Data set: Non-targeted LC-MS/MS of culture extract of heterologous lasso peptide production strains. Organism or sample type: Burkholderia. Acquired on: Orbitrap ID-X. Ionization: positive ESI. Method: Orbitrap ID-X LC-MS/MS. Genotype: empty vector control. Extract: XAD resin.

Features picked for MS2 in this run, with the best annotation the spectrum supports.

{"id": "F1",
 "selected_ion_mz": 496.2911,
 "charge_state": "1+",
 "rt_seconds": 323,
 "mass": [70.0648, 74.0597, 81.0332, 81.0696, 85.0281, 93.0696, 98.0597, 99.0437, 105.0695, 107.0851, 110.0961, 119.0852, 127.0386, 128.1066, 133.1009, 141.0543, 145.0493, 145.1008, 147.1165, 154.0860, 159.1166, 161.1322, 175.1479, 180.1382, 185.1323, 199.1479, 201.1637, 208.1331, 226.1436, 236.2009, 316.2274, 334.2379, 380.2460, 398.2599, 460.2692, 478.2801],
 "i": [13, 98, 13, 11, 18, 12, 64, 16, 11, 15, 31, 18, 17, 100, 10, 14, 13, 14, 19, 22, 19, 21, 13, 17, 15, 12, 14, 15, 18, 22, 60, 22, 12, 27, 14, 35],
 "annotation": ["C4H8N+", "C3H8NO+", "C5H5O+", "C6H9+", "C4H5O2+", "C7H9+", "C5H8NO+", "C5H7O2+", "C8H9+", "C8H11+", "C7H12N+", "C9H11+", "C6H7O3+", "C7H14NO+", "", "C7H9O3+", "C6H9O4+", "C11H13+", "C11H15+", "C8H12NO2+", "C12H15+", "C12H17+", "C13H19+", "C11H18NO+", "C14H17+", "C15H19+", "C15H21+", "C12H18NO2+", "C12H20NO3+", "C15H26NO+", "C20H30NO2+", "C20H32NO3+", "", "", "C26H38NO6+", "C26H40NO7+"]}
Assignment: The ion is C26H42NO8+. (p = 0.99)

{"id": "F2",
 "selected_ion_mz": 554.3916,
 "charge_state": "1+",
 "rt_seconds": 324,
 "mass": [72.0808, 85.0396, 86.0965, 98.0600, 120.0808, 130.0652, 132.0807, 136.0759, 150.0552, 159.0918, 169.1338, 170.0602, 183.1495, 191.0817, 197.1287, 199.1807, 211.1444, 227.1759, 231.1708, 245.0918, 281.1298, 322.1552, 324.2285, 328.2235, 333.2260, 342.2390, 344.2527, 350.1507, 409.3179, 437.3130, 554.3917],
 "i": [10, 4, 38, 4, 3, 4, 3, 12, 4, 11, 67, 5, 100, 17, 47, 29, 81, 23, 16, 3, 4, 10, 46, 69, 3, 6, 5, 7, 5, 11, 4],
 "annotation": ["C4H10N+", "", "C5H12N+", "C5H8NO+", "", "C9H8N+", "", "C8H10NO+", "C8H8NO2+", "C10H11N2+", "C9H17N2O+", "C11H8NO+", "C10H19N2O+", "C10H11N2O2+", "C10H17N2O2+", "C11H23N2O+", "C11H19N2O2+", "C12H23N2O2+", "C11H23N2O3+", "", "", "", "C17H30N3O3+", "C16H30N3O4+", "", "C17H32N3O4+", "", "", "C22H41N4O3+", "C23H41N4O4+", "C28H52N5O6+ precursor"]}
Assignment: Likely formula C28H51N5O6 ([M+H]+, ion C28H52N5O6+). (p = 0.94)

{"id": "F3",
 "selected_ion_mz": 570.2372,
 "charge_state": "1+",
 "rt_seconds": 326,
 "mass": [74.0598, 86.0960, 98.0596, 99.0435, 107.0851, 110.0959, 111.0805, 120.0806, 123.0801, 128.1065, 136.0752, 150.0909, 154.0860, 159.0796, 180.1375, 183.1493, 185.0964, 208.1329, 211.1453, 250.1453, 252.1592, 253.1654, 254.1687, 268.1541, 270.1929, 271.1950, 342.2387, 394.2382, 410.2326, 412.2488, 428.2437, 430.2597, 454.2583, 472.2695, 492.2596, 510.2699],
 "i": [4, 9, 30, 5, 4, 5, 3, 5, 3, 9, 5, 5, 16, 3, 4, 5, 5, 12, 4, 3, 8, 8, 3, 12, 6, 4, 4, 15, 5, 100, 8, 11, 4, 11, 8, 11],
 "annotation": ["C3H8NO+", "C5H12N+", "C5H8NO+", "C5H7O2+", "C8H11+", "C7H12N+", "", "C8H10N+", "", "C7H14NO+", "C8H10NO+", "C9H12NO+", "C8H12NO2+", "", "", "", "C13H13O+", "C12H18NO2+", "", "", "C14H22NO3+", "C11H25O6+", "", "C14H22NO4+", "", "", "", "C25H32NO3+", "C25H32NO4+", "C25H34NO4+", "C25H34NO5+", "C25H36NO5+", "", "C27H38NO6+", "C26H38NO8+", "C26H40NO9+"]}
Assignment: The ion is C27H40NO10S+. (p = 1.00)

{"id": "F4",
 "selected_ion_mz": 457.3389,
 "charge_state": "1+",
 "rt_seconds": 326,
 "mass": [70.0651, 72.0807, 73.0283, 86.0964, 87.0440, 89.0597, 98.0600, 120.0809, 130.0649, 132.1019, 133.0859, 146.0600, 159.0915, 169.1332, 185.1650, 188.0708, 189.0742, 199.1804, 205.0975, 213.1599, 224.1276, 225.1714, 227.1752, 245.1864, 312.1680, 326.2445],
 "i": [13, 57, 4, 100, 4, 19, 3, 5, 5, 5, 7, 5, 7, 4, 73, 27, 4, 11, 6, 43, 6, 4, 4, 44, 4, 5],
 "annotation": ["C4H8N+", "C4H10N+", "C3H5O2+", "C5H12N+", "C4H7O2+", "", "", "C8H10N+", "C9H8N+", "C6H14NO2+", "", "C9H8NO+", "C10H11N2+", "", "C10H21N2O+", "C11H10NO2+", "", "C11H23N2O+", "C11H13N2O2+", "C11H21N2O2+", "C12H18NO3+", "", "C12H23N2O2+", "C12H25N2O3+", "", "C17H32N3O3+"]}
Assignment: Likely formula C23H44N4O5 ([M+H]+, ion C23H45N4O5+). (p = 0.95)

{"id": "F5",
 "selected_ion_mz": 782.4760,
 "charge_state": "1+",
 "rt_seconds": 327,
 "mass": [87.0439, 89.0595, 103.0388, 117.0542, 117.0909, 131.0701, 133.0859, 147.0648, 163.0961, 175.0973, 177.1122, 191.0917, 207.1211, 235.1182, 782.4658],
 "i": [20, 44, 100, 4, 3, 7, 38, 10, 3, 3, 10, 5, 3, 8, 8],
 "annotation": ["C4H7O2+", "C4H9O2+", "C4H7O3+", "", "", "C6H11O3+", "", "C6H11O4+", "", "", "C8H17O4+", "C8H15O5+", "", "C10H19O6+", "C34H72NO18+ precursor"]}
Assignment: Likely formula C34H68O18 ([M+NH4]+, ion C34H72NO18+). (p = 0.94)

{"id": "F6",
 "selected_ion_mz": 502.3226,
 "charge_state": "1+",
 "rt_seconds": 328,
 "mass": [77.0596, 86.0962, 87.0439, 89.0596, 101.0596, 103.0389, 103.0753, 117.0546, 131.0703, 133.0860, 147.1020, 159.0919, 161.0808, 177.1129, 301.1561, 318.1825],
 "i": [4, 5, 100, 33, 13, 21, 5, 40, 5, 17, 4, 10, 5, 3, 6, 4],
 "annotation": ["", "", "C4H7O2+", "C4H9O2+", "C5H9O2+", "C4H7O3+", "C5H11O2+", "C5H9O3+", "C6H11O3+", "", "C7H15O3+", "", "C7H13O4+", "", "", ""]}
Assignment: Likely formula C22H44O11 ([M+NH4]+, ion C22H48NO11+). (p = 1.00)

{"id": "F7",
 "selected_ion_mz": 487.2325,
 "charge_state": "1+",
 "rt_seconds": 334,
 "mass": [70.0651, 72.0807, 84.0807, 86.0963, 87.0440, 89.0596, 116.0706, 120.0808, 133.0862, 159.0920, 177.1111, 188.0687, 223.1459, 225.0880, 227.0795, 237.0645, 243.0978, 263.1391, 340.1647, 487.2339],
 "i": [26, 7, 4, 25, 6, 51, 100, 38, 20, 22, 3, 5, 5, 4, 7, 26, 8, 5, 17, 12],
 "annotation": ["C4H8N+", "C4H10N+", "", "C5H12N+", "C4H7O2+", "", "C5H10NO2+", "C8H10N+", "", "C10H11N2+", "", "C9H11NNaO2+", "", "", "C11H12N2NaO2+", "C12H10N2NaO2+", "", "C14H19N2O3+", "", "C26H32N4NaO4+ precursor"]}
Assignment: Likely formula C26H32N4O4 ([M+Na]+, ion C26H32N4NaO4+). This ion alone may not settle the call. (p = 0.93)

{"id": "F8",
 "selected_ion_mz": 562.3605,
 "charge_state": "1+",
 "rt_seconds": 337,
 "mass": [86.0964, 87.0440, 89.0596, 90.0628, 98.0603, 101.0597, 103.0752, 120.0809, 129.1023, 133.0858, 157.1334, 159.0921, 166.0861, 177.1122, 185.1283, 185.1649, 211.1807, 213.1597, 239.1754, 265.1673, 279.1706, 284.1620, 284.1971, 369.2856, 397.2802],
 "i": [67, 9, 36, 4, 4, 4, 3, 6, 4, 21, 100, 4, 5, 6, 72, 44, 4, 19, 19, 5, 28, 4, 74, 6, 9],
 "annotation": ["C5H12N+", "C4H7O2+", "", "", "", "C5H9O2+", "", "C8H10N+", "", "", "C8H17N2O+", "", "C9H12NO2+", "", "C9H17N2O2+", "C10H21N2O+", "", "C11H21N2O2+", "C13H23N2O2+", "", "C15H23N2O3+", "", "C14H26N3O3+", "C19H37N4O3+", "C20H37N4O4+"]}
Assignment: Likely formula C29H47N5O6 ([M+H]+, ion C29H48N5O6+). (p = 0.99)

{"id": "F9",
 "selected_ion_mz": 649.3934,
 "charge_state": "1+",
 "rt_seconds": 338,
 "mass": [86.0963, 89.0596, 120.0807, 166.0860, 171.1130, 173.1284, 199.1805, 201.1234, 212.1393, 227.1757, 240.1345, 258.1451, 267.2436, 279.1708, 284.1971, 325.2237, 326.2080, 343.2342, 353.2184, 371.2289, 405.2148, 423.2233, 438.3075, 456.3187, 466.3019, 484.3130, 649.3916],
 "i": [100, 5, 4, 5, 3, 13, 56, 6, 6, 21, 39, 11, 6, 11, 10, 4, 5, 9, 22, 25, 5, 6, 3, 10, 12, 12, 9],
 "annotation": ["C5H12N+", "", "", "C9H12NO2+", "", "C8H17N2O2+", "C11H23N2O+", "C9H17N2O3+", "C10H18N3O2+", "C12H23N2O2+", "C11H18N3O3+", "C11H20N3O4+", "C16H31N2O+", "C15H23N2O3+", "C14H26N3O3+", "C16H29N4O3+", "C16H28N3O4+", "C16H31N4O4+", "", "C17H31N4O5+", "", "C20H31N4O6+", "", "C22H42N5O5+", "C23H40N5O5+", "C23H42N5O6+", "C32H53N6O8+ precursor"]}
Assignment: Likely formula C32H52N6O8 ([M+H]+, ion C32H53N6O8+). (p = 0.97)

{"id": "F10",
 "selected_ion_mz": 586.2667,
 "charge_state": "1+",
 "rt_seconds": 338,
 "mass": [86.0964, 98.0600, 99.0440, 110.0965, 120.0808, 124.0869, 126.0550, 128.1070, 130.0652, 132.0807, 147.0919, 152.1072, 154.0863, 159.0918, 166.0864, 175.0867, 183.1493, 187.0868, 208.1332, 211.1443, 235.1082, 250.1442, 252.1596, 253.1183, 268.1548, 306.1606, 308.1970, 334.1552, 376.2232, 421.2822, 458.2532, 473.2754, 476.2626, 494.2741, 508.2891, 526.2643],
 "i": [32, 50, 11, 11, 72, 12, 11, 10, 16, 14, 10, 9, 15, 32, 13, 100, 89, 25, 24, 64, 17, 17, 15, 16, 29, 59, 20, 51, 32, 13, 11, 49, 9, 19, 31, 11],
 "annotation": ["C5H12N+", "C5H8NO+", "C5H7O2+", "C7H12N+", "C8H10N+", "C6H10N3+", "C6H8NO2+", "C7H14NO+", "C9H8N+", "C9H10N+", "C9H11N2+", "C9H14NO+", "C8H12NO2+", "C10H11N2+", "C9H12NO2+", "C10H11N2O+", "C10H19N2O+", "C11H11N2O+", "C12H18NO2+", "C11H19N2O2+", "C12H15N2O3+", "C14H20NO3+", "C14H22NO3+", "C12H17N2O4+", "C14H22NO4+", "C19H20N3O+", "C16H26N3O3+", "C20H20N3O2+", "C20H30N3O4+", "", "", "", "", "", "", ""]}
Assignment: Likely formula C32H35N5O6 ([M+H]+, ion C32H36N5O6+). (p = 0.96).
Ranked candidates for C32H35N5O6 [M+H]+: NC(Cc1ccccc1)C(=O)NC(Cc1c[nH]c2ccccc12)C(=O)NC(CO)C(=O)NC(Cc1ccccc1)C(=O)O (in silico) (0.09); NC(Cc1ccccc1)C(=O)NC(Cc1c[nH]c2ccccc12)C(=O)NC(Cc1ccccc1)C(=O)NC(CO)C(=O)O (in silico) (0.03); not listed (0.88)

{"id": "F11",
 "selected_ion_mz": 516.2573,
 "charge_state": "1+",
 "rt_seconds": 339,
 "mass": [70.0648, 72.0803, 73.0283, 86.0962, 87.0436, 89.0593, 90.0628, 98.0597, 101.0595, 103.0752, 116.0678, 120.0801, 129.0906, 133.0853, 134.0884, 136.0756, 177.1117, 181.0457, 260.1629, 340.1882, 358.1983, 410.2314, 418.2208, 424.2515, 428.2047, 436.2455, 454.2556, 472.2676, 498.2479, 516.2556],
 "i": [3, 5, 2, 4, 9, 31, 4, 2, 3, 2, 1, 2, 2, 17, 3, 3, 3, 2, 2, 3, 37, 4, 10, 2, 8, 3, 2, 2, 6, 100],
 "annotation": ["C4H8N+", "C4H10N+", "C3H5O2+", "C5H12N+", "C4H7O2+", "C4H9O2+", "", "C5H8NO+", "C5H9O2+", "C5H11O2+", "", "C8H10N+", "C7H13O2+", "", "", "C8H10NO+", "C8H17O4+", "", "C14H23NNaO2+", "C19H27NNaO3+", "C19H29NNaO4+", "", "C21H33NNaO6+", "", "C22H31NNaO6+", "C25H35NNaO4+", "C25H37NNaO5+", "C25H39NNaO6+", "C26H37NNaO7+", "C26H39NNaO8+ precursor"]}
Assignment: The ion is C26H39NNaO8+. This ion alone may not settle the call. (p = 0.97)

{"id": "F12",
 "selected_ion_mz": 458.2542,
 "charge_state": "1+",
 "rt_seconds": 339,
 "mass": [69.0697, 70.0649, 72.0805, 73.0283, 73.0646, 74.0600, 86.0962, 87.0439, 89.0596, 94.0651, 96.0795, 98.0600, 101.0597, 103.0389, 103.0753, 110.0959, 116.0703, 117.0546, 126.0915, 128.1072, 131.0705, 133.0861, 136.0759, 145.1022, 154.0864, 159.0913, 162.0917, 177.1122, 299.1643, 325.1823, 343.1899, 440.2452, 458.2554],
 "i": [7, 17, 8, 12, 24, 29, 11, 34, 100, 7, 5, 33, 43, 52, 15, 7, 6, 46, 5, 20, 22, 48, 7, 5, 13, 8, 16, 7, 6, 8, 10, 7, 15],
 "annotation": ["C5H9+", "C4H8N+", "C4H10N+", "C3H5O2+", "C4H9O+", "C3H8NO+", "C5H12N+", "C4H7O2+", "", "C6H8N+", "", "C5H8NO+", "C5H9O2+", "C4H7O3+", "C5H11O2+", "C7H12N+", "C5H10NO2+", "C5H9O3+", "C7H12NO+", "C7H14NO+", "C6H11O3+", "", "C8H10NO+", "C11H13+", "C8H12NO2+", "", "C10H12NO+", "", "C19H23O3+", "", "C21H27O4+", "", "C26H36NO6+ precursor"]}
Assignment: Best ion formula, uncertain: C26H36NO6+. (p = 0.57)

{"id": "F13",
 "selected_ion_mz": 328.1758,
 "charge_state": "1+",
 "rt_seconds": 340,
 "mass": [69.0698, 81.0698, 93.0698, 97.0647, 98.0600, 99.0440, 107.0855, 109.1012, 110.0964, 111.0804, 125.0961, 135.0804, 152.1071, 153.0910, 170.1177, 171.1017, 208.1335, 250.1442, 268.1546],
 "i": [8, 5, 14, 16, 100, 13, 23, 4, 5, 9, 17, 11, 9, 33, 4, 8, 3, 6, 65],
 "annotation": ["C5H9+", "C6H9+", "C7H9+", "C6H9O+", "C5H8NO+", "C5H7O2+", "C8H11+", "", "C7H12N+", "C7H11O+", "C8H13O+", "C9H11O+", "C9H14NO+", "C9H13O2+", "C9H16NO2+", "C9H15O3+", "", "C14H20NO3+", "C14H22NO4+"]}
Assignment: The ion is C16H26NO6+. (p = 0.97)

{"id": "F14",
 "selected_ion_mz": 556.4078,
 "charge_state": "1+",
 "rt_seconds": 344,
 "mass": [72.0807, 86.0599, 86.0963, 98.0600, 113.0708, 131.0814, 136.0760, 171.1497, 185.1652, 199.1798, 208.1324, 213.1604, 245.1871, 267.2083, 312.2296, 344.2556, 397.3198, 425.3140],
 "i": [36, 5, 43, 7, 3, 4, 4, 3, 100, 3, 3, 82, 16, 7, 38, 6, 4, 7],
 "annotation": ["C4H10N+", "C4H8NO+", "C5H12N+", "C5H8NO+", "", "C5H11N2O2+", "", "", "C10H21N2O+", "", "", "C11H21N2O2+", "C12H25N2O3+", "", "", "C17H34N3O4+", "", ""]}
Assignment: Likely formula C28H53N5O6 ([M+H]+, ion C28H54N5O6+). (p = 0.96)

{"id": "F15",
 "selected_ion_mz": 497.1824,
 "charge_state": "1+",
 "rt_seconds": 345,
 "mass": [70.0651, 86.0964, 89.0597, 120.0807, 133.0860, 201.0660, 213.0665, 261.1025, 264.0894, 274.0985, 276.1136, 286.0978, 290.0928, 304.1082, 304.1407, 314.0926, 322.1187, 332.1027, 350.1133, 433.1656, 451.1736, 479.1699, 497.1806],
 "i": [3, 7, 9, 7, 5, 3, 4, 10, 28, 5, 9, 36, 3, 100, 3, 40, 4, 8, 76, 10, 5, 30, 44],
 "annotation": ["", "C5H12N+", "", "C8H10N+", "", "", "", "C17H13N2O+", "C16H12N2O2+•", "C17H12N3O+", "C17H14N3O+", "C18H12N3O+", "", "C18H14N3O2+", "", "C19H12N3O2+", "", "C19H14N3O3+", "C19H16N3O4+", "C27H21N4O2+", "", "C28H23N4O4+", "C28H25N4O5+ precursor"]}
Assignment: Likely formula C28H24N4O5 ([M+H]+, ion C28H25N4O5+). (p = 0.91).
Ranked candidates for C28H24N4O5 [M+H]+: O=C(O)C(Cc1ccccc1)NC(=O)C(Cc1c[nH]c2ccccc12)n1c(=O)[nH]c2ccccc2c1=O (0.30); O=C(O)C(Cc1ccccc1)NC(=O)C1C(O)c2c([nH]c3ccccc23)C2Nc3ccccc3C(=O)N21 (in silico) (0.04); not listed (0.66)

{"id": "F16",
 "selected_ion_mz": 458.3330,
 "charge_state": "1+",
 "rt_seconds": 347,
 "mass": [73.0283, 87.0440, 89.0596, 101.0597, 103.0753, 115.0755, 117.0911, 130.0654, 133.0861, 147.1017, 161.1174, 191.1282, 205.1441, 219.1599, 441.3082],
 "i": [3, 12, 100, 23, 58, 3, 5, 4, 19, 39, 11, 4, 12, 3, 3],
 "annotation": ["", "C4H7O2+", "C4H9O2+", "C5H9O2+", "C5H11O2+", "", "C6H13O2+", "", "", "C7H15O3+", "C8H17O3+", "", "C10H21O4+", "", ""]}
Assignment: Likely formula C21H44O9 ([M+NH4]+, ion C21H48NO9+). (p = 0.91)

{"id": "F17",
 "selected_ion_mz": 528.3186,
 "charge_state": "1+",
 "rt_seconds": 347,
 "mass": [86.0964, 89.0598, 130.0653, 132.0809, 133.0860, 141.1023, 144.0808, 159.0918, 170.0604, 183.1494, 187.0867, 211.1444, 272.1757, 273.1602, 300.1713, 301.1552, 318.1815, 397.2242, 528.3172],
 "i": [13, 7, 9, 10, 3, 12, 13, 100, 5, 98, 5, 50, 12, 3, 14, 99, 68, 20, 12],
 "annotation": ["C5H12N+", "", "C9H8N+", "C9H10N+", "", "C7H13N2O+", "C10H10N+", "C10H11N2+", "C11H8NO+", "C10H19N2O+", "C11H11N2O+", "C11H19N2O2+", "C16H22N3O+", "", "C17H22N3O2+", "C17H21N2O3+", "C17H24N3O3+", "C22H29N4O3+", "C28H42N5O5+ precursor"]}
Assignment: Likely formula C28H41N5O5 ([M+H]+, ion C28H42N5O5+). (p = 0.99)

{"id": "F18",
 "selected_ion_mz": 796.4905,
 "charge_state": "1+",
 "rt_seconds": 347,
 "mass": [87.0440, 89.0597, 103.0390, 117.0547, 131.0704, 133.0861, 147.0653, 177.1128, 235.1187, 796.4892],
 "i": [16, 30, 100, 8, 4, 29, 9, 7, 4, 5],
 "annotation": ["C4H7O2+", "C4H9O2+", "C4H7O3+", "C5H9O3+", "C6H11O3+", "", "C6H11O4+", "C8H17O4+", "C10H19O6+", "C35H74NO18+ precursor"]}
Assignment: Likely formula C35H70O18 ([M+NH4]+, ion C35H74NO18+). (p = 0.93)
